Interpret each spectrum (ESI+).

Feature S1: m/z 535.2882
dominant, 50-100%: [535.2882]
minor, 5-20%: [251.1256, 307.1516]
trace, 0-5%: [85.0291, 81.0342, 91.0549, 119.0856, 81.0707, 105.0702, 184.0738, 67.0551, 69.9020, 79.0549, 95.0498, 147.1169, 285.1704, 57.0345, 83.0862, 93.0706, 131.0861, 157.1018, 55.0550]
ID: C27H44NaO9+; most likely C27H44O9 as [M+Na]+. No structure assigned. Collision energy 27.5.
Peak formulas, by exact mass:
- 535.2882 = precursor
- 307.1516 = C15H24NaO5+
- 285.1704 = C15H25O5+
- 251.1256 = C12H20NaO4+
- 184.0738 = C9H12O4+•
- 157.1018 = C12H13+
- 147.1169 = C11H15+
- 131.0861 = C10H11+
- 119.0856 = C9H11+
- 105.0702 = C8H9+
- 95.0498 = C6H7O+
- 93.0706 = C7H9+
- 91.0549 = C7H7+
- 85.0291 = C4H5O2+
- 83.0862 = C6H11+
- 81.0707 = C6H9+
- 81.0342 = C5H5O+
- 79.0549 = C6H7+
- 67.0551 = C5H7+
- 57.0345 = C3H5O+
- 55.0550 = C4H7+

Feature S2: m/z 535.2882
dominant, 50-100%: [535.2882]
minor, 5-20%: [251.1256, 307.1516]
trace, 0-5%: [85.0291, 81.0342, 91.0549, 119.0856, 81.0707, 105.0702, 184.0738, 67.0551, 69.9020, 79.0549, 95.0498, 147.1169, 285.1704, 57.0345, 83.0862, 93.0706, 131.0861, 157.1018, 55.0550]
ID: C27H44NaO9+; most likely C27H44O9 as [M+Na]+. No structure assigned. Collision energy 27.5.
Peak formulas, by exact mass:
- 535.2882 = precursor
- 307.1516 = C15H24NaO5+
- 285.1704 = C15H25O5+
- 251.1256 = C12H20NaO4+
- 184.0738 = C9H12O4+•
- 157.1018 = C12H13+
- 147.1169 = C11H15+
- 131.0861 = C10H11+
- 119.0856 = C9H11+
- 105.0702 = C8H9+
- 95.0498 = C6H7O+
- 93.0706 = C7H9+
- 91.0549 = C7H7+
- 85.0291 = C4H5O2+
- 83.0862 = C6H11+
- 81.0707 = C6H9+
- 81.0342 = C5H5O+
- 79.0549 = C6H7+
- 67.0551 = C5H7+
- 57.0345 = C3H5O+
- 55.0550 = C4H7+

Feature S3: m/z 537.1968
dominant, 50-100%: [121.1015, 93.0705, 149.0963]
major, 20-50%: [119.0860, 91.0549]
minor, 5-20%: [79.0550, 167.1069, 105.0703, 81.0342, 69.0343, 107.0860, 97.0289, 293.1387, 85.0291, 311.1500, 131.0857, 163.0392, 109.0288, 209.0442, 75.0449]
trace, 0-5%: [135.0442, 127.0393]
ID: Level 3: related to the [M+H-H2O]+ ion of cypellocarpin A, CC(C)(O)C1CC=C(C(=O)OCC2OC(Oc3cc(C(=O)O)cc(O)c3O)C(O)C(O)C2O)CC1, with +C3H4O (+56.0262 Da). 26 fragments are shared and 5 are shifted. Ion formula C26H33O12+. The scaffold is a hypothesis. Collision energy 27.5.
Peak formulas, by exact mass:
- 311.1500 = C16H23O6+
- 293.1387 = C16H21O5+
- 209.0442 = C10H9O5+
- 167.1069 = C10H15O2+
- 149.0963 = C10H13O+
- 131.0857 = C10H11+
- 127.0393 = C6H7O3+
- 121.1015 = C9H13+
- 119.0860 = C9H11+
- 109.0288 = C6H5O2+
- 107.0860 = C8H11+
- 105.0703 = C8H9+
- 97.0289 = C5H5O2+
- 93.0705 = C7H9+
- 91.0549 = C7H7+
- 85.0291 = C4H5O2+
- 81.0342 = C5H5O+
- 79.0550 = C6H7+
- 69.0343 = C4H5O+

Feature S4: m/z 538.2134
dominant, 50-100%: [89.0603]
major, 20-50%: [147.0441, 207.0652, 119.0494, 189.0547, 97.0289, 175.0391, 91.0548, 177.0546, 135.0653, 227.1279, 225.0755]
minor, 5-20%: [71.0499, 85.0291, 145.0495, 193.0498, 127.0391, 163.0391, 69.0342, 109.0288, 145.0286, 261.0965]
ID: Ion formula C22H36NO14+; adduct and structure open. Collision energy 27.5.
Peak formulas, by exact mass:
- 261.0965 = C11H17O7+
- 227.1279 = C12H19O4+
- 225.0755 = C11H13O5+
- 207.0652 = C11H11O4+
- 193.0498 = C10H9O4+
- 189.0547 = C11H9O3+
- 177.0546 = C10H9O3+
- 175.0391 = C10H7O3+
- 163.0391 = C9H7O3+
- 147.0441 = C9H7O2+
- 145.0495 = C6H9O4+
- 145.0286 = C9H5O2+
- 135.0653 = C5H11O4+
- 127.0391 = C6H7O3+
- 119.0494 = C8H7O+
- 109.0288 = C6H5O2+
- 97.0289 = C5H5O2+
- 91.0548 = C7H7+
- 89.0603 = C4H9O2+
- 85.0291 = C4H5O2+
- 71.0499 = C4H7O+
- 69.0342 = C4H5O+

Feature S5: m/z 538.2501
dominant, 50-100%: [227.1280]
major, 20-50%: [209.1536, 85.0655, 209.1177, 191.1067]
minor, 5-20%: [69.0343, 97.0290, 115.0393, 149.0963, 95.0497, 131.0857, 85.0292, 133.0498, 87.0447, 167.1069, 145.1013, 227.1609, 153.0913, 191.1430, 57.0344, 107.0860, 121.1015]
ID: C23H40NO13+; most likely C23H36O13 as [M+NH4]+. No structure assigned. Collision energy 27.5.
Candidates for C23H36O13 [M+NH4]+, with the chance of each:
- O=C(O)CC1CCC(=O)C1CC=CCCOC1OC(COC2OCC(O)(CO)C2O)C(O)C(O)C1O (in silico) 0.19
- not listed 0.81
Peak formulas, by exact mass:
- 227.1280 = C12H19O4+
- 209.1536 = C13H21O2+
- 209.1177 = C12H17O3+
- 191.1430 = C13H19O+
- 191.1067 = C12H15O2+
- 167.1069 = C10H15O2+
- 153.0913 = C9H13O2+
- 149.0963 = C10H13O+
- 145.1013 = C11H13+
- 133.0498 = C5H9O4+
- 131.0857 = C10H11+
- 121.1015 = C9H13+
- 115.0393 = C5H7O3+
- 107.0860 = C8H11+
- 97.0290 = C5H5O2+
- 95.0497 = C6H7O+
- 87.0447 = C4H7O2+
- 85.0655 = C5H9O+
- 85.0292 = C4H5O2+
- 69.0343 = C4H5O+
- 57.0344 = C3H5O+

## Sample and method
Organism listed for the study: Gardenia jasminoides
Mass spectrometer: Q Exactive
Project: Reference metabolome of Gardenia jasminoides, several tissues, redundant spectra removed
